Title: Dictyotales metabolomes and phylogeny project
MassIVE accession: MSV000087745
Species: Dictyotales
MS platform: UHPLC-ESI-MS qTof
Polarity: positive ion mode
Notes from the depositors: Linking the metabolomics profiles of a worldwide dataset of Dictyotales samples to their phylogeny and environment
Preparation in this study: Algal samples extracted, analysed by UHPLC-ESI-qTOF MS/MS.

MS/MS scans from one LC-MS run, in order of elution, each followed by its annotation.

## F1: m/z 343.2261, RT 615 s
81.070;53 "C6H9+",
93.070;79 "C7H9+",
105.070;58 "C8H9+",
107.086;69 "C8H11+",
133.101;58 "C10H13+",
135.081;41 "C9H11O+",
135.116;49 "C10H15+",
145.101;54 "C11H13+",
265.195;50 "C20H25+ (loss of C2H6O3)",
283.206;100 "C20H27O+ (loss of C2H4O2)"
Annotation: Composition C22H31O3+; not identified further.

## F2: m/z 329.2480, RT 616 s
81.070;25 "C6H9+",
93.070;61 "C7H9+",
105.070;32 "C8H9+",
107.085;67 "C8H11+",
119.085;21 "C9H11+",
121.101;19 "C9H13+",
133.101;26 "C10H13+",
135.117;100 "C10H15+",
159.116;26 "C12H15+",
269.226;62 "C20H29+ (loss of C2H4O2)"
Annotation: Composition C22H33O2+; not identified further. Likely class: Prenol lipids.

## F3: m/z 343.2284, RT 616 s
81.070;64 "C6H9+",
93.070;66 "C7H9+",
105.070;62 "C8H9+",
107.086;100 "C8H11+",
119.085;39 "C9H11+",
133.101;40 "C10H13+",
135.117;52 "C10H15+",
145.101;46 "C11H13+",
265.195;40 "C20H25+ (loss of C2H6O3)",
283.206;72 "C20H27O+ (loss of C2H4O2)"
Annotation: Composition C22H31O3+; not identified further.

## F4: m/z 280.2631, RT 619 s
55.054;46 "C4H7+",
69.070;44 "C5H9+",
81.070;79 "C6H9+",
83.085;42 "C6H11+",
95.085;100 "C7H11+",
97.101;45 "C7H13+",
107.085;41 "C8H11+",
109.102;45 "C8H13+",
121.101;31 "C9H13+",
263.236;37 "C18H31O+ (loss of NH3)"
Annotation: Composition C18H34NO+; not identified further. Likely class: Fatty Acyls.

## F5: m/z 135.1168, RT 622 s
53.038;10 "C4H5+ (loss of C6H10)",
55.054;19 "C4H7+ (loss of C6H8)",
79.054;34 "C6H7+ (loss of C4H8)",
91.053;54 "C7H7+ (loss of C3H8)",
93.070;100 "C7H9+ (loss of C3H6)",
95.049;18,
105.043;25,
105.069;20 "C8H9+ (loss of C2H6)",
107.086;30 "C8H11+ (loss of C2H4)",
108.088;10
Annotation: Composition C10H15+; not identified further.
